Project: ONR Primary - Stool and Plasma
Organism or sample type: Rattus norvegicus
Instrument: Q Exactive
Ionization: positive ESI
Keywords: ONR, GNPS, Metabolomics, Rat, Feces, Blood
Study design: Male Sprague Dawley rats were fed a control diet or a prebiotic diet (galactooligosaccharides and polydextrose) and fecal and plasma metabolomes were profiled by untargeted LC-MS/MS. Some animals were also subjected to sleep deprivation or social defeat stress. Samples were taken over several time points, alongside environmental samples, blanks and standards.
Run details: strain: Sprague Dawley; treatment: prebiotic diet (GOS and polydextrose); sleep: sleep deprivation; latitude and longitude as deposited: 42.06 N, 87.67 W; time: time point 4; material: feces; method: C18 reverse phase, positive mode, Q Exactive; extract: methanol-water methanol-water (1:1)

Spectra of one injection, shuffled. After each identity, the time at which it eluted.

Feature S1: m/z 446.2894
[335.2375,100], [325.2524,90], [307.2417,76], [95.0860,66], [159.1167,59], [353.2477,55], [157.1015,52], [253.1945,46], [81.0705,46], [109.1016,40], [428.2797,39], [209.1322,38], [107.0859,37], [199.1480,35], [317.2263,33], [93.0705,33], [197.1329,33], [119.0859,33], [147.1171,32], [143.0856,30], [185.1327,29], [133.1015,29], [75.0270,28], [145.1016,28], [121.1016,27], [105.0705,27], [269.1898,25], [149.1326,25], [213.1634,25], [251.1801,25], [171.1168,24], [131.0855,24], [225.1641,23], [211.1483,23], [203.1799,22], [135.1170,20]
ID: Composition C26H40NO5+; not identified further. Eluted at 4.20 min.
Fragment ions: m/z 428.2797 C26H38NO4+ loss of H2O; m/z 353.2477 C24H33O2+ loss of C2H7NO3; m/z 335.2375 C24H31O+; m/z 325.2524 C23H33O+; m/z 317.2263 C24H29+; m/z 307.2417 C23H31+; m/z 269.1898 C19H25O+; m/z 253.1945 C19H25+; m/z 251.1801 C19H23+; m/z 225.1641 C17H21+; m/z 213.1634 C16H21+; m/z 211.1483 C16H19+; m/z 209.1322 C16H17+; m/z 203.1799 C15H23+; m/z 199.1480 C15H19+; m/z 197.1329 C15H17+; m/z 185.1327 C14H17+; m/z 171.1168 C13H15+; m/z 159.1167 C12H15+; m/z 157.1015 C12H13+; m/z 149.1326 C11H17+; m/z 147.1171 C11H15+; m/z 145.1016 C11H13+; m/z 143.0856 C11H11+; m/z 135.1170 C10H15+; m/z 133.1015 C10H13+; m/z 131.0855 C10H11+; m/z 121.1016 C9H13+; m/z 119.0859 C9H11+; m/z 109.1016 C8H13+; m/z 107.0859 C8H11+; m/z 105.0705 C8H9+; m/z 95.0860 C7H11+; m/z 93.0705 C7H9+; m/z 81.0705 C6H9+

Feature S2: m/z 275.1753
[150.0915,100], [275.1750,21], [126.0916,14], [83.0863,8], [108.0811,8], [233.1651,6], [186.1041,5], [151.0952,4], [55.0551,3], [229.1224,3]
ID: Best ion formula, uncertain: C16H23N2O2+. Eluted at 3.66 min.
Fragment ions: m/z 275.1750 precursor; m/z 233.1651 C14H21N2O+ loss of C2H2O; m/z 150.0915 C9H12NO+; m/z 126.0916 C7H12NO+; m/z 108.0811 C7H10N+; m/z 83.0863 C6H11+

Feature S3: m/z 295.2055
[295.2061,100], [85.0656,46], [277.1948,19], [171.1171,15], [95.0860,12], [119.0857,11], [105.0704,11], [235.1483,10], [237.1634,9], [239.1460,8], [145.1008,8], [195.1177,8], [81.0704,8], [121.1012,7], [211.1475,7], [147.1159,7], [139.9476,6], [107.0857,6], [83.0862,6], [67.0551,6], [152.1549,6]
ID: Best ion formula, uncertain: C21H27O+. Eluted at 4.15 min.
Fragment ions: m/z 295.2061 precursor; m/z 277.1948 C21H25+ loss of H2O; m/z 237.1634 C18H21+ loss of C3H6O; m/z 235.1483 C18H19+ loss of C3H8O; m/z 195.1177 C15H15+; m/z 171.1171 C13H15+; m/z 145.1008 C11H13+; m/z 121.1012 C9H13+; m/z 119.0857 C9H11+; m/z 107.0857 C8H11+; m/z 105.0704 C8H9+; m/z 95.0860 C7H11+; m/z 85.0656 C5H9O+; m/z 83.0862 C6H11+; m/z 81.0704 C6H9+; m/z 67.0551 C5H7+

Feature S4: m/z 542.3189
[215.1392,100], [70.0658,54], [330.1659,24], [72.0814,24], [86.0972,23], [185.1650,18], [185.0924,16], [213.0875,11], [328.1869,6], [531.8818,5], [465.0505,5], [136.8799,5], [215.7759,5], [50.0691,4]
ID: C25H44N5O8+; most likely C25H43N5O8 as [M+H]+. No structure assigned. Class: Polypeptides. Eluted at 2.68 min.
Possible structures for C25H43N5O8 [M+H]+ (probability): CCC(C)C(NC(=O)C(N)C(C)C)C(=O)NC(CC(=O)O)C(=O)N1CCCC1C(=O)NC(C(=O)O)C(C)C (in silico): 0.06; CC(C)CC(NC(=O)C(N)C(C)C)C(=O)NC(CC(=O)O)C(=O)N1CCCC1C(=O)NC(C(=O)O)C(C)C (in silico): 0.04; something else: 0.90
Fragment ions: m/z 330.1659 C14H24N3O6+; m/z 328.1869 C15H26N3O5+; m/z 215.1392 C10H19N2O3+; m/z 213.0875 C9H13N2O4+; m/z 185.1650 C10H21N2O+; m/z 185.0924 C8H13N2O3+; m/z 86.0972 C5H12N+; m/z 72.0814 C4H10N+; m/z 70.0658 C4H8N+

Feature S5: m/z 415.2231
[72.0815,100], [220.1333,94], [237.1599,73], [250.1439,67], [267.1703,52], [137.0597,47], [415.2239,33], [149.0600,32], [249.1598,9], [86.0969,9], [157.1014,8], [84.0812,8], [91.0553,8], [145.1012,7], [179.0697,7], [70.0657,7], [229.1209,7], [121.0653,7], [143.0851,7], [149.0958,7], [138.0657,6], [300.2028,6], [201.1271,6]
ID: C23H31N2O5+; most likely C23H30N2O5 as [M+H]+. No structure assigned. Eluted at 3.45 min.
Possible structures for C23H30N2O5 [M+H]+ (probability): COc1cc(CCC(=O)NCCCCNC(=O)CCc2ccc(O)cc2)ccc1O (in silico): 0.20; something else: 0.80
Fragment ions: m/z 415.2239 precursor; m/z 267.1703 C14H23N2O3+; m/z 250.1439 C14H20NO3+; m/z 249.1598 C14H21N2O2+; m/z 237.1599 C13H21N2O2+; m/z 220.1333 C13H18NO2+; m/z 201.1271 C14H17O+; m/z 179.0697 C10H11O3+; m/z 157.1014 C12H13+; m/z 149.0958 C10H13O+; m/z 149.0600 C9H9O2+; m/z 145.1012 C11H13+; m/z 143.0851 C11H11+; m/z 137.0597 C8H9O2+; m/z 121.0653 C8H9O+; m/z 91.0553 C7H7+; m/z 86.0969 C5H12N+; m/z 84.0812 C5H10N+; m/z 72.0815 C4H10N+; m/z 70.0657 C4H8N+

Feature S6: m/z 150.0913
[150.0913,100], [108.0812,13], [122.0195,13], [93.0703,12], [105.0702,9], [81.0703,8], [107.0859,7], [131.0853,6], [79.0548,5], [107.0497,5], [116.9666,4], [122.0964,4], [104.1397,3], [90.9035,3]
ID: Composition C9H12NO+; not identified further. Eluted at 3.67 min.
Fragment ions: m/z 150.0913 precursor; m/z 122.0964 C8H12N+ loss of CO; m/z 108.0812 C7H10N+ loss of C2H2O; m/z 107.0859 C8H11+ loss of HNCO; m/z 107.0497 C7H7O+ loss of C2H5N; m/z 105.0702 C8H9+ loss of CH3NO; m/z 93.0703 C7H9+ loss of C2H3NO; m/z 81.0703 C6H9+ loss of C3H3NO; m/z 79.0548 C6H7+ loss of C3H5NO

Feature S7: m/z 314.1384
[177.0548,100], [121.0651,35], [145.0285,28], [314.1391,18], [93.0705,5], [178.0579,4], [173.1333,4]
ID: [M+H]+ of C18H19NO4. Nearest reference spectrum feruloyltyramine, COc1cc(C=CC(O)=NCCc2ccc(O)cc2)ccc1O; the fit is partial, so an isomer is as likely. Eluted at 3.66 min.
Fragment ions: m/z 314.1391 precursor; m/z 177.0548 C10H9O3+; m/z 145.0285 C9H5O2+; m/z 121.0651 C8H9O+; m/z 93.0705 C7H9+

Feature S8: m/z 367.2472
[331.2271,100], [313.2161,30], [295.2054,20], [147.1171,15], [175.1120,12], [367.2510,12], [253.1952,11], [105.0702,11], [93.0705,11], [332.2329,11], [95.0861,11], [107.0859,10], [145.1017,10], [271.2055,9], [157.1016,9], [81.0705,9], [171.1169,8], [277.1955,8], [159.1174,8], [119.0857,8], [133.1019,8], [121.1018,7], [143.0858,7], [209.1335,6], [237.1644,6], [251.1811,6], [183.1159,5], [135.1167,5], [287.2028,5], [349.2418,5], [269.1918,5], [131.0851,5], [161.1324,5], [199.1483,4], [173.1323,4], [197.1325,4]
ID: C21H35O5+; most likely C21H34O5 as [M+H]+. No structure assigned. Eluted at 4.09 min.
Possible structures for C21H34O5 [M+H]+ (probability): Cortolone, CC12CCC(O)CC1CCC1C2C(=O)CC2(C)C1CCC2(O)C(O)CO: 0.19; CC12CC(=O)C3C(CCC4C(O)C(O)CCC43C)C1CCC2C(O)CO (in silico): 0.03; something else: 0.78
Fragment ions: m/z 367.2510 precursor; m/z 331.2271 C21H31O3+ loss of 2 H2O; m/z 313.2161 C21H29O2+ loss of 3 H2O; m/z 295.2054 C21H27O+ loss of H8O4; m/z 277.1955 C21H25+ loss of H10O5; m/z 271.2055 C19H27O+ loss of C2H8O4; m/z 253.1952 C19H25+; m/z 237.1644 C18H21+; m/z 199.1483 C15H19+; m/z 175.1120 C12H15O+; m/z 171.1169 C13H15+; m/z 161.1324 C12H17+; m/z 159.1174 C12H15+; m/z 157.1016 C12H13+; m/z 147.1171 C11H15+; m/z 145.1017 C11H13+; m/z 143.0858 C11H11+; m/z 135.1167 C10H15+; m/z 133.1019 C10H13+; m/z 131.0851 C10H11+; m/z 121.1018 C9H13+; m/z 119.0857 C9H11+; m/z 107.0859 C8H11+; m/z 105.0702 C8H9+; m/z 95.0861 C7H11+; m/z 93.0705 C7H9+; m/z 81.0705 C6H9+

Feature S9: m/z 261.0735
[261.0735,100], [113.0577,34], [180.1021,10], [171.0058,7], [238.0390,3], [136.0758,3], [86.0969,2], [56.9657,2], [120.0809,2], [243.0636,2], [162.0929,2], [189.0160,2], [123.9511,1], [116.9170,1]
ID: C12H14NaO5+; most likely C12H14O5 as [M+Na]+. No structure assigned. Class: Benzene and substituted derivatives. Eluted at 3.16 min.
Possible structures for C12H14O5 [M+Na]+ (probability): 2-(4-hydroxybutoxycarbonyl)benzoic acid, O=C(O)c1ccccc1C(=O)OCCCCO: 0.22; 2-(3-hydroxybutoxycarbonyl)benzoic acid, CC(O)CCOC(=O)c1ccccc1C(=O)O: 0.07; 2-(2-hydroxybutoxycarbonyl)benzoic acid, CCC(O)COC(=O)c1ccccc1C(=O)O: 0.03; something else: 0.68
Fragment ions: m/z 261.0735 precursor; m/z 243.0636 C12H12NaO4+ loss of H2O; m/z 189.0160 C8H6NaO4+ loss of C4H8O; m/z 113.0577 C4H10NaO2+

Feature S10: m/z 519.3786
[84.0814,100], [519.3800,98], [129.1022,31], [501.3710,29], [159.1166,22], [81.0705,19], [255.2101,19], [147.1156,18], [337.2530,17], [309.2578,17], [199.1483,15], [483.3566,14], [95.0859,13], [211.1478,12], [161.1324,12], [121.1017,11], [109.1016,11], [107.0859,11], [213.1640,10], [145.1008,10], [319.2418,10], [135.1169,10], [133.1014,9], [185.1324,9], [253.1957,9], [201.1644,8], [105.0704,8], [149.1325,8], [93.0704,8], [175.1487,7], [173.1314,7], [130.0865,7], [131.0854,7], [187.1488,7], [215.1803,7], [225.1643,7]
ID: Composition C30H51N2O5+; not identified further. Eluted at 4.02 min.
Fragment ions: m/z 519.3800 precursor; m/z 501.3710 C30H49N2O4+ loss of H2O; m/z 309.2578 C23H33+; m/z 253.1957 C19H25+; m/z 225.1643 C17H21+; m/z 215.1803 C16H23+; m/z 213.1640 C16H21+; m/z 211.1478 C16H19+; m/z 201.1644 C15H21+; m/z 199.1483 C15H19+; m/z 187.1488 C14H19+; m/z 185.1324 C14H17+; m/z 175.1487 C13H19+; m/z 161.1324 C12H17+; m/z 159.1166 C12H15+; m/z 149.1325 C11H17+; m/z 145.1008 C11H13+; m/z 135.1169 C10H15+; m/z 133.1014 C10H13+; m/z 131.0854 C10H11+; m/z 130.0865 C6H12NO2+; m/z 129.1022 C6H13N2O+; m/z 121.1017 C9H13+; m/z 109.1016 C8H13+; m/z 107.0859 C8H11+; m/z 105.0704 C8H9+; m/z 95.0859 C7H11+; m/z 93.0704 C7H9+; m/z 84.0814 C5H10N+; m/z 81.0705 C6H9+

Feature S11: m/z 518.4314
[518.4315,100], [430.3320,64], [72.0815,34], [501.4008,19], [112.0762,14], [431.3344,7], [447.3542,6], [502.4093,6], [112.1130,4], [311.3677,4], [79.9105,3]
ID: C31H56N3O3+; most likely C31H55N3O3 as [M+H]+. No structure assigned. Eluted at 3.70 min.
Fragment ions: m/z 518.4315 precursor; m/z 430.3320 C27H44NO3+ loss of C4H12N2; m/z 311.3677 C22H47+; m/z 112.1130 C7H14N+; m/z 112.0762 C6H10NO+; m/z 72.0815 C4H10N+

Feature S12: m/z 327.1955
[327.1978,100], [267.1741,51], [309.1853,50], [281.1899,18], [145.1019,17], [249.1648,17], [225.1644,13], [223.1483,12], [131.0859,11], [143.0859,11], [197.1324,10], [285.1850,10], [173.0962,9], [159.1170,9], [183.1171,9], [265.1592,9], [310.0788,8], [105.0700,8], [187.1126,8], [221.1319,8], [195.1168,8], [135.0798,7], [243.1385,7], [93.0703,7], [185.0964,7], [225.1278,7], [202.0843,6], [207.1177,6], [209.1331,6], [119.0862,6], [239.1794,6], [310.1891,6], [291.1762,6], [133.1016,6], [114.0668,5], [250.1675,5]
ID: Composition C21H27O3+; not identified further. Eluted at 3.19 min.
Fragment ions: m/z 327.1978 precursor; m/z 309.1853 C21H25O2+ loss of H2O; m/z 285.1850 C19H25O2+ loss of C2H2O; m/z 281.1899 C20H25O+ loss of CH2O2; m/z 267.1741 C19H23O+ loss of C2H4O2; m/z 265.1592 C19H21O+ loss of C2H6O2; m/z 249.1648 C19H21+ loss of C2H6O3; m/z 243.1385 C16H19O2+ loss of C5H8O; m/z 239.1794 C18H23+ loss of C3H4O3; m/z 225.1644 C17H21+; m/z 225.1278 C16H17O+; m/z 223.1483 C17H19+; m/z 209.1331 C16H17+; m/z 207.1177 C16H15+; m/z 197.1324 C15H17+; m/z 195.1168 C15H15+; m/z 187.1126 C13H15O+; m/z 185.0964 C13H13O+; m/z 183.1171 C14H15+; m/z 173.0962 C12H13O+; m/z 159.1170 C12H15+; m/z 145.1019 C11H13+; m/z 143.0859 C11H11+; m/z 135.0798 C9H11O+; m/z 133.1016 C10H13+; m/z 131.0859 C10H11+; m/z 119.0862 C9H11+; m/z 105.0700 C8H9+; m/z 93.0703 C7H9+

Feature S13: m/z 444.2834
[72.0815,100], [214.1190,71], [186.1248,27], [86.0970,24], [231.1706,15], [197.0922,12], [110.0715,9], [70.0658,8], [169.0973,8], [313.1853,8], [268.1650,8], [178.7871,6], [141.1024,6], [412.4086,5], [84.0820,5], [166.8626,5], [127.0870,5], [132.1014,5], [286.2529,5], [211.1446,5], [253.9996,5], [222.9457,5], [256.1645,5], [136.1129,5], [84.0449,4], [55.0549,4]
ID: C20H38N5O6+; most likely C20H37N5O6 as [M+H]+. No structure assigned. Eluted at 2.70 min.
Fragment ions: m/z 268.1650 C13H22N3O3+; m/z 231.1706 C11H23N2O3+; m/z 214.1190 C9H16N3O3+; m/z 211.1446 C11H19N2O2+; m/z 197.0922 C9H13N2O3+; m/z 186.1248 C8H16N3O2+; m/z 169.0973 C8H13N2O2+; m/z 141.1024 C7H13N2O+; m/z 136.1129 C9H14N+; m/z 132.1014 C6H14NO2+; m/z 127.0870 C6H11N2O+; m/z 110.0715 C5H8N3+; m/z 86.0970 C5H12N+; m/z 84.0449 C4H6NO+; m/z 72.0815 C4H10N+; m/z 70.0658 C4H8N+

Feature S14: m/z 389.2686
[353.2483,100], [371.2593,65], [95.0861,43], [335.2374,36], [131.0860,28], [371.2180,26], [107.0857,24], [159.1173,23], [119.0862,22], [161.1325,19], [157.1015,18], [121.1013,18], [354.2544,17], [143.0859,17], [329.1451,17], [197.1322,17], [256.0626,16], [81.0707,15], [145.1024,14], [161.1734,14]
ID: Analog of Carda-5,20(22)-dienolide, 3,14-dihydroxy-, (3beta,9xi)- (CC12CCC(O)CC1=CCC1C2CCC2(C)C(C3=CC(=O)OC3)CCC12O); mass difference +16.0313, +CH4. Likely C24H36O4, observed as [M+H]+. The link is tentative. Eluted at 3.33 min.
Fragment ions: m/z 371.2593 C24H35O3+ loss of H2O; m/z 353.2483 C24H33O2+ loss of 2 H2O; m/z 335.2374 C24H31O+ loss of 3 H2O; m/z 161.1325 C12H17+; m/z 159.1173 C12H15+; m/z 157.1015 C12H13+; m/z 145.1024 C11H13+; m/z 143.0859 C11H11+; m/z 131.0860 C10H11+; m/z 121.1013 C9H13+; m/z 119.0862 C9H11+; m/z 107.0857 C8H11+; m/z 95.0861 C7H11+; m/z 81.0707 C6H9+

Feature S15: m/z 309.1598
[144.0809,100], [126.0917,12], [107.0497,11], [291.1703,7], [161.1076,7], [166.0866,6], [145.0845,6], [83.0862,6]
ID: Best ion formula, uncertain: C19H21N2O2+. Eluted at 4.21 min.
Fragment ions: m/z 166.0866 C9H12NO2+; m/z 161.1076 C10H13N2+; m/z 144.0809 C10H10N+; m/z 126.0917 C7H12NO+; m/z 107.0497 C7H7O+; m/z 83.0862 C6H11+

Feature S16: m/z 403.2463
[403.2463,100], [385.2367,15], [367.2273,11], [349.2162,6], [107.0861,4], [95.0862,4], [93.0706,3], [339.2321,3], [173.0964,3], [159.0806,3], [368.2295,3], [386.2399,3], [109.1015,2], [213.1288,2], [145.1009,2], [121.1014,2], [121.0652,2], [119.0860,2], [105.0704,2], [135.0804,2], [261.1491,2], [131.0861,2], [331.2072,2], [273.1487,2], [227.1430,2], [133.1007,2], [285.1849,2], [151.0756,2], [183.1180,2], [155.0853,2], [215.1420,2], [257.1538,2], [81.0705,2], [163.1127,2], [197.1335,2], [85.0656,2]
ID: C24H35O5+; most likely C24H34O5 as [M+H]+. No structure assigned. Eluted at 3.96 min.
Possible structures for C24H34O5 [M+H]+ (probability): Dehydrocholic acid, CC(CCC(=O)O)C1CCC2C3C(=O)CC4CC(=O)CCC4(C)C3CC(=O)C12C: 0.26; 3,12,15-Trioxo-5beta-cholan-24-oic Acid, CC(CCC(=O)O)C1CC(=O)C2C3CCC4CC(=O)CCC4(C)C3CC(=O)C12C: 0.05; CC(CCC(=O)O)C1CCC2C3CC(=O)C4CC(=O)CCC4(C)C3CC(=O)C12C: 0.05; CC(CCC(=O)O)C1CCC2C3CCC4=C(O)C(=O)CCC4(C)C3CC(=O)C12C: 0.03; something else: 0.61
Fragment ions: m/z 403.2463 precursor; m/z 385.2367 C24H33O4+ loss of H2O; m/z 367.2273 C24H31O3+ loss of 2 H2O; m/z 349.2162 C24H29O2+ loss of 3 H2O; m/z 339.2321 C23H31O2+ loss of CH2O2 + H2O; m/z 331.2072 C24H27O+ loss of H8O4; m/z 285.1849 C19H25O2+; m/z 273.1487 C17H21O3+; m/z 261.1491 C16H21O3+; m/z 257.1538 C17H21O2+; m/z 227.1430 C16H19O+; m/z 213.1288 C15H17O+; m/z 197.1335 C15H17+; m/z 183.1180 C14H15+; m/z 173.0964 C12H13O+; m/z 163.1127 C11H15O+; m/z 159.0806 C11H11O+; m/z 155.0853 C12H11+; m/z 151.0756 C9H11O2+; m/z 145.1009 C11H13+; m/z 135.0804 C9H11O+; m/z 133.1007 C10H13+; m/z 131.0861 C10H11+; m/z 121.1014 C9H13+; m/z 121.0652 C8H9O+; m/z 119.0860 C9H11+; m/z 109.1015 C8H13+; m/z 107.0861 C8H11+; m/z 105.0704 C8H9+; m/z 95.0862 C7H11+; m/z 93.0706 C7H9+; m/z 85.0656 C5H9O+; m/z 81.0705 C6H9+

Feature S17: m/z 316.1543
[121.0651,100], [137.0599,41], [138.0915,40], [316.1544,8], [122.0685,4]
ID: C18H22NO4+; most likely C18H21NO4 as [M+H]+. No structure assigned. Eluted at 3.36 min.
Possible structures for C18H21NO4 [M+H]+ (probability): n-dihydroferuloyltyramine, COc1cc(CCC(=O)NCCc2ccc(O)cc2)ccc1O: 0.46; something else: 0.54
Fragment ions: m/z 316.1544 precursor; m/z 138.0915 C8H12NO+; m/z 137.0599 C8H9O2+; m/z 121.0651 C8H9O+

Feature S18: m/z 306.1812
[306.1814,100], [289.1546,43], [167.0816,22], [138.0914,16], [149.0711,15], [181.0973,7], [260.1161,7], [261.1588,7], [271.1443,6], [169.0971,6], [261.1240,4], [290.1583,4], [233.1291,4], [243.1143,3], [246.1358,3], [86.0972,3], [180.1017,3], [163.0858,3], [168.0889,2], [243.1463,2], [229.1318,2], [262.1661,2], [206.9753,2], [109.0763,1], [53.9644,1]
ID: Best ion formula, uncertain: C16H24N3O3+. Eluted at 2.82 min.
Fragment ions: m/z 306.1814 precursor; m/z 289.1546 C16H21N2O3+ loss of NH3; m/z 271.1443 C16H19N2O2+ loss of H2O + NH3; m/z 261.1240 C14H17N2O3+ loss of C2H7N; m/z 260.1161 C14H16N2O3+•; m/z 233.1291 C13H17N2O2+ loss of C3H7NO; m/z 181.0973 C9H13N2O2+; m/z 180.1017 C10H14NO2+; m/z 169.0971 C8H13N2O2+; m/z 167.0816 C8H11N2O2+; m/z 149.0711 C8H9N2O+; m/z 138.0914 C8H12NO+; m/z 86.0972 C5H12N+
